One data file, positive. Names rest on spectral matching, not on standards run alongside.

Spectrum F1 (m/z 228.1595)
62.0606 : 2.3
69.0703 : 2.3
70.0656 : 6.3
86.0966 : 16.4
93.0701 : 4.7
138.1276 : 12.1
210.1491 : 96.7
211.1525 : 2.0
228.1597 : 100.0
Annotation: Assigned ions: 210.1491 C12H20NO2+, 86.0966 C5H12N+. Ion formula C12H22NO3+; adduct and structure open. Retention time: 183 s.

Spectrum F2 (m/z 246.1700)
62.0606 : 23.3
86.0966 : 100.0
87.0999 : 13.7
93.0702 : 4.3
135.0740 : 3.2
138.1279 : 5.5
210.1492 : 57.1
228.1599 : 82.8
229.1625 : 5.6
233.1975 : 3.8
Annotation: Fragments: 228.1599 C12H22NO3+, 210.1492 C12H20NO2+, 86.0966 C5H12N+. Ion formula C12H24NO4+; adduct and structure open. Retention time: 184 s.

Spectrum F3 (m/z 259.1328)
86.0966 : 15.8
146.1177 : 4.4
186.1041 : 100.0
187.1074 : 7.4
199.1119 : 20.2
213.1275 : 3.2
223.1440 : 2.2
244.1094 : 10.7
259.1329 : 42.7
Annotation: Precursor ion composition C16H19O3+; no structure assigned. Retention time: 184 s.

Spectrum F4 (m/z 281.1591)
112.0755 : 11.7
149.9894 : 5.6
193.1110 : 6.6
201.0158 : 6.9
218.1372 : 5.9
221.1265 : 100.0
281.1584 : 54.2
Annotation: Unassigned. Retention time: 186 s.

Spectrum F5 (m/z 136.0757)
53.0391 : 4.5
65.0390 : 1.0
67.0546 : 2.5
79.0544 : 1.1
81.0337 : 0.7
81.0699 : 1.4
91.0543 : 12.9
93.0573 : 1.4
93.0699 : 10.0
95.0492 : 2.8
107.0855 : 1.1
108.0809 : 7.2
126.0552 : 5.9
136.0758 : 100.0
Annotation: Main product ions: 108.0809 C7H10N+, 93.0699 C7H9+, 91.0543 C7H7+, 53.0391 C4H5+. Ion formula C8H10NO+; adduct and structure open. Retention time: 186 s.

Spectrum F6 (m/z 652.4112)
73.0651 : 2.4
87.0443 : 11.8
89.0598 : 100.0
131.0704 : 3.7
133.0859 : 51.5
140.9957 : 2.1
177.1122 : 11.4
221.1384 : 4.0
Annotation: Fragment formulas: 133.0859 C6H13O3+, 89.0598 C4H9O2+. C28H58O15, [M+NH4]+: HO-PEG14-OH or an isomer (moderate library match). OCCOCCOCCOCCOCCOCCOCCOCCOCCOCCOCCOCCOCCOCCO. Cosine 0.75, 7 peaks. Retention time: 187 s.

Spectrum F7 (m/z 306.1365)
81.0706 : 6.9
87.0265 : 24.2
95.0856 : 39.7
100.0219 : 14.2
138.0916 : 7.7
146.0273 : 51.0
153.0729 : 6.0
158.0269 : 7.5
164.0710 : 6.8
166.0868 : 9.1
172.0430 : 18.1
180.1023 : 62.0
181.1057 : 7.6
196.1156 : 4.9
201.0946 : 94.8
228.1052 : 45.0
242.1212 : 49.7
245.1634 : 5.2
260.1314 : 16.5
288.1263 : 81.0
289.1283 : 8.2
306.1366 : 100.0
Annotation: Assigned ions: 288.1263 C13H22NO4S+, 201.0946 C10H17O2S+. C13H24NO5S+; most likely C13H23NO5S as [M+H]+. No structure assigned. Retention time: 189 s.

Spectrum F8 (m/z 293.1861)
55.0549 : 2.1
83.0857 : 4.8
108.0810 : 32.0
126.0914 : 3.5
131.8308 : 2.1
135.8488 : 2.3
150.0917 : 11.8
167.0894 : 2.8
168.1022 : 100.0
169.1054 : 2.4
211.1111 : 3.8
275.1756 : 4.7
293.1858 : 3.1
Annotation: Fragment formulas: 168.1022 C9H14NO2+, 150.0917 C9H12NO+, 108.0810 C7H10N+. Ion formula C16H25N2O3+; adduct and structure open. Retention time: 189 s.

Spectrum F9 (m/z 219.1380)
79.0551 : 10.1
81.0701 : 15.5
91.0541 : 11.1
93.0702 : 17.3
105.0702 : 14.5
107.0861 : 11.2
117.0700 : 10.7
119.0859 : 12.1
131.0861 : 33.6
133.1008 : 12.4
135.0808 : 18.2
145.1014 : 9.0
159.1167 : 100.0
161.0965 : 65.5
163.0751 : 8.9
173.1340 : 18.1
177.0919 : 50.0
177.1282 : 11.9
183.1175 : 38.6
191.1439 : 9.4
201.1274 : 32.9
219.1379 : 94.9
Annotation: Fragment formulas: 161.0965 C11H13O+, 159.1167 C12H15+. Ion formula C14H19O2+; adduct and structure open. Retention time: 193 s.

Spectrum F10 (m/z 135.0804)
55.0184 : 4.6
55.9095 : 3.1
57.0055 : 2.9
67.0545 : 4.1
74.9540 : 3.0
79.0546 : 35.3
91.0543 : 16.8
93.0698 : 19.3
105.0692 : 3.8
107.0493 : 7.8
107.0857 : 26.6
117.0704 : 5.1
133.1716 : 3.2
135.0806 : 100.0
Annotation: Fragments: 107.0857 C8H11+, 93.0698 C7H9+, 79.0546 C6H7+. Ion formula C9H11O+; adduct and structure open. Retention time: 194 s.

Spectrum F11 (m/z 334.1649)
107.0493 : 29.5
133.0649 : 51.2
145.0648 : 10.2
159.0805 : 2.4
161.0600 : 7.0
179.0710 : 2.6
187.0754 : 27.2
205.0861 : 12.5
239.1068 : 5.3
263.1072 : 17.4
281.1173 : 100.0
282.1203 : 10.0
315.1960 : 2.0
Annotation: Fragments: 281.1173 C18H17O3+, 133.0649 C9H9O+. C18H24NO5+; most likely C18H20O5 as [M+NH4]+. No structure assigned. Retention time: 196 s.

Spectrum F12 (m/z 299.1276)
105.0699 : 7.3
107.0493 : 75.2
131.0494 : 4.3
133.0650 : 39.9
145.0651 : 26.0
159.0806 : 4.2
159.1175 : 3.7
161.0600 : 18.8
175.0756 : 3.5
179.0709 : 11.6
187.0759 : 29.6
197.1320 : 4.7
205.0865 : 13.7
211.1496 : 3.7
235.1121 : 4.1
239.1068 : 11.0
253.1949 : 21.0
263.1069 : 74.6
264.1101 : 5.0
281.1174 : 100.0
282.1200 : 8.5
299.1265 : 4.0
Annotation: Losses: H2O (water) to 281.1174. Enterolactone, C18H18O4, [M+H]+, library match (level 2). SMILES O=C1OCC(Cc2cccc(O)c2)C1Cc1cccc(O)c1 Isomers are not excluded. Compound class: Lignans, neolignans and related compounds / Furanoid lignans. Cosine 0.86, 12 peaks. Retention time: 196 s.

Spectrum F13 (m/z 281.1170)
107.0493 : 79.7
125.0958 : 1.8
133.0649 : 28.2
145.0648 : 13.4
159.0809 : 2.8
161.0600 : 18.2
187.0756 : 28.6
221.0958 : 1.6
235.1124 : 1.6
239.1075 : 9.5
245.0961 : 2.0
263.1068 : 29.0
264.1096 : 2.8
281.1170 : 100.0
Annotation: Peaks explained: 263.1068 C18H15O2+, 187.0756 C12H11O2+, 133.0649 C9H9O+, 107.0493 C7H7O+. Ion formula C18H17O3+; adduct and structure open. Retention time: 197 s.

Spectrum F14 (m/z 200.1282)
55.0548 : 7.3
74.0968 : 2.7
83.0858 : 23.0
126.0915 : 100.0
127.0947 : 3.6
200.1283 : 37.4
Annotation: Fragment formulas: 126.0915 C7H12NO+, 83.0858 C6H11+, 55.0548 C4H7+. Ion formula C10H18NO3+; adduct and structure open. Retention time: 198 s.

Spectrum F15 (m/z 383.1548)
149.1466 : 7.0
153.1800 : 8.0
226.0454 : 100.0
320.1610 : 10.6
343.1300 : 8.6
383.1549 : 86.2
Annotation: Unassigned. Retention time: 200 s.

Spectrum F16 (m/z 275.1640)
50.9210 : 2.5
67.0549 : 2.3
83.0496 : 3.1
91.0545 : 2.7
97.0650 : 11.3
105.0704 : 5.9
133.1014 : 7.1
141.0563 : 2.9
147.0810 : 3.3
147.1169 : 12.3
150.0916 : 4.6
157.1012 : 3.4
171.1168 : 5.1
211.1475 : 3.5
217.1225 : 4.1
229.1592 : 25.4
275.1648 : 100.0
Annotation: Fragments: 229.1592 C16H21O+, 147.1169 C11H15+. Ion formula C17H23O3+; adduct and structure open. Retention time: 202 s.

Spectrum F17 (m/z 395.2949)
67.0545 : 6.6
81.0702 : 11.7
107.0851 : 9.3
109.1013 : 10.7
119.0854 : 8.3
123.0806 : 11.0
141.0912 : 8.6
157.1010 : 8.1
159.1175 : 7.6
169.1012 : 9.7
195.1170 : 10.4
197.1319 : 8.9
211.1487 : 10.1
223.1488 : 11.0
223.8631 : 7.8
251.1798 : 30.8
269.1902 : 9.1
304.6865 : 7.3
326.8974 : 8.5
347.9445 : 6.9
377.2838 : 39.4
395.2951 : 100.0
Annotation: Assigned ions: 377.2838 C27H37O+, 251.1798 C19H23+, 223.1488 C17H19+, 123.0806 C8H11O+, 109.1013 C8H13+, 81.0702 C6H9+. Ion formula probably C27H39O2+. Retention time: 203 s.

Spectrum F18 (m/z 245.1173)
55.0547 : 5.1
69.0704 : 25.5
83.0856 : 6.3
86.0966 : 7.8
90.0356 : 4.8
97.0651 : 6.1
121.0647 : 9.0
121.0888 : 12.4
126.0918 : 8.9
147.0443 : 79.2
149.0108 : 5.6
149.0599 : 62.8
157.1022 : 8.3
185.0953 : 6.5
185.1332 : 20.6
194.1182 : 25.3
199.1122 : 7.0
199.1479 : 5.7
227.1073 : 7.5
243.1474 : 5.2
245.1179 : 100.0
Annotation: Ion formula C15H17O3+; adduct and structure open. Retention time: 203 s.

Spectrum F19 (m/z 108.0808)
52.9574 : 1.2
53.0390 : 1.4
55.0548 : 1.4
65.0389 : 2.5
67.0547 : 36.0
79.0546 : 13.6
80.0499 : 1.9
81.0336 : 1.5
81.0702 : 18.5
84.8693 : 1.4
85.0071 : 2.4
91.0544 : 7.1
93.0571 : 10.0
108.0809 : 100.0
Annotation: Fragment formulas: 91.0544 C7H7+, 81.0702 C6H9+, 79.0546 C6H7+, 67.0547 C5H7+. Ion formula C7H10N+; adduct and structure open. Retention time: 203 s.

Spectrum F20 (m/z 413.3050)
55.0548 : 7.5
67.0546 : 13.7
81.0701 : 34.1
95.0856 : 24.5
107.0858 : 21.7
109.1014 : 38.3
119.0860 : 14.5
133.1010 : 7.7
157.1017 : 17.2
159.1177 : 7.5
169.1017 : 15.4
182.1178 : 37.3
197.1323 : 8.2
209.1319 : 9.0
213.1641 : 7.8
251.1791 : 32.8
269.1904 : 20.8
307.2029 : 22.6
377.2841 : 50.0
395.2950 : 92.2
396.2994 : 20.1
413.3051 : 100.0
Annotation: Peaks explained: 395.2950 C27H39O2+, 377.2841 C27H37O+, 109.1014 C8H13+. Ion formula C27H41O3+; adduct and structure open. Class: Steroids and steroid derivatives. Retention time: 204 s.

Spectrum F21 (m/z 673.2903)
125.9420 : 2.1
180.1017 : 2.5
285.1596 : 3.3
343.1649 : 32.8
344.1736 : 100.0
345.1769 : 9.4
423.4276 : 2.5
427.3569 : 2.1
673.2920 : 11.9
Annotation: No annotation. Retention time: 204 s.

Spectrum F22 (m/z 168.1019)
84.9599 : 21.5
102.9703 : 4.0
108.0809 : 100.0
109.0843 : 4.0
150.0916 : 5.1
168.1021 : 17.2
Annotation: Fragment formulas: 150.0916 C9H12NO+, 108.0809 C7H10N+. C9H14NO2+; most likely C9H13NO2 as [M+H]+. No structure assigned. Retention time: 204 s.

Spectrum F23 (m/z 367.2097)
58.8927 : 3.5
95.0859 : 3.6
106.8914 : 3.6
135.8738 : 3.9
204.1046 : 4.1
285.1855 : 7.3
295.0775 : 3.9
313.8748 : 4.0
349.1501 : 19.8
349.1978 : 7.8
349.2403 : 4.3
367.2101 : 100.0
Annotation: Not annotated. Retention time: 205 s.

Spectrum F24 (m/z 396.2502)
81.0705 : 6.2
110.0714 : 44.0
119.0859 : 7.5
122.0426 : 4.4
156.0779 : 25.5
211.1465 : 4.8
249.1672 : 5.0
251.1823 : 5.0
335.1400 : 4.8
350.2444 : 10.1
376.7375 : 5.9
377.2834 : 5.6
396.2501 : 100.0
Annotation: Assigned ions: 350.2444 C19H32N3O3+, 119.0859 C9H11+, 110.0714 C5H8N3+, 81.0705 C6H9+. C20H34N3O5+; most likely C20H33N3O5 as [M+H]+. No structure assigned. Class: Carboxylic acids and derivatives. Retention time: 206 s.
Candidates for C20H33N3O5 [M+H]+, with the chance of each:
  O=C(O)CCCCCCCCCCCCC(=O)NC(Cc1cnc[nH]1)C(=O)O (in silico), p=0.14
  other, p=0.86

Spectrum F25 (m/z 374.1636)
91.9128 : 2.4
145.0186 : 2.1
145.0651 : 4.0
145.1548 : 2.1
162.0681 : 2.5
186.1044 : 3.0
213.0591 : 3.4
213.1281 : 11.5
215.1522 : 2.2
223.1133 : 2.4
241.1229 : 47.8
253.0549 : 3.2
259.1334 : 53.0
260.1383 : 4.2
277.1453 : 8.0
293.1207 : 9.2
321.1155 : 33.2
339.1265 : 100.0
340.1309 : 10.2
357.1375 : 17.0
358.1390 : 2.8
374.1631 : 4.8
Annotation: Fragment formulas: 339.1265 C17H23O5S+, 321.1155 C17H21O4S+, 259.1334 C16H19O3+, 241.1229 C16H17O2+. C17H28NO6S+; most likely C17H24O6S as [M+NH4]+. No structure assigned. Retention time: 208 s.

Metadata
Organism: Rattus norvegicus
Mass spectrometer: Q Exactive
Preparation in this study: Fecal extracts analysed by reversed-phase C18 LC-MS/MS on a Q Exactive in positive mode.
Setting: normal light-dark cycle
Material: feces
Treatment: control diet
Title: ONR Primary - Rat - fecal
Keywords: ONR, Stool, metabolomics, sleep, GNPS
